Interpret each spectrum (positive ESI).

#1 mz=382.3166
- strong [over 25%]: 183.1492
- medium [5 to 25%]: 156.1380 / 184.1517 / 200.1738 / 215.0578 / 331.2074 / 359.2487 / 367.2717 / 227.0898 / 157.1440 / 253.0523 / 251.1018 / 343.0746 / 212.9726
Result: Ion formula C20H40N5O2+; adduct and structure open. Another ion of the same compound would help confirm this. (p = 0.91). Retention 3.4 min.
Annotated peaks: 156.1380 = C9H18NO+ | 157.1440 = C7H17N4+ | 183.1492 = C10H19N2O+

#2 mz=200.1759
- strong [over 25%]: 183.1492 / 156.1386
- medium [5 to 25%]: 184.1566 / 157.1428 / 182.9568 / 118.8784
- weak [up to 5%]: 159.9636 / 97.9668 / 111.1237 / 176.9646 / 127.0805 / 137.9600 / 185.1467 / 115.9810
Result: Ion formula C10H22N3O+; adduct and structure open. Another ion of the same compound would help confirm this. (p = 0.92). Retention 3.4 min.
Annotated peaks: 156.1386 = C9H18NO+ | 183.1492 = C10H19N2O+

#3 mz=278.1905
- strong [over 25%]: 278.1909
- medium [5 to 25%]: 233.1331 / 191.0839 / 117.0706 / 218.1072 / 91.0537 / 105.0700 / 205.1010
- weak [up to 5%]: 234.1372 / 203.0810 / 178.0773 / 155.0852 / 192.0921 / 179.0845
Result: Ion formula C20H24N+; adduct and structure open. Class: Dibenzocycloheptenes. (p = 1.00). Retention 4.1 min.
Annotated peaks: 91.0537 = C7H7+ | 105.0700 = C8H9+ | 117.0706 = C9H9+ | 155.0852 = C12H11+ | 178.0773 = C14H10+• | 179.0845 = C14H11+ | 191.0839 = C15H11+ | 192.0921 = C15H12+• | 205.1010 = C16H13+ | 218.1072 = C17H14+• | 233.1331 = C18H17+ | 278.1909 = C20H24N+ (precursor)

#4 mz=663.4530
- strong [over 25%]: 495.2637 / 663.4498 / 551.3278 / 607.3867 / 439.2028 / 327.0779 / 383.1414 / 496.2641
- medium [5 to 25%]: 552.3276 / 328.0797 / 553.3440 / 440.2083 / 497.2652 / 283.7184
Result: Ion formula C42H64O4P+; adduct and structure open. (p = 1.00). Retention 9.1 min.
Annotated peaks: 383.1414 = C22H24O4P+ | 439.2028 = C26H32O4P+ | 495.2637 = C30H40O4P+ | 551.3278 = C34H48O4P+ | 553.3440 = C34H50O4P+ | 607.3867 = C38H56O4P+

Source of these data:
Source given for the study: Homo sapiens
MS platform: maXis
Preparation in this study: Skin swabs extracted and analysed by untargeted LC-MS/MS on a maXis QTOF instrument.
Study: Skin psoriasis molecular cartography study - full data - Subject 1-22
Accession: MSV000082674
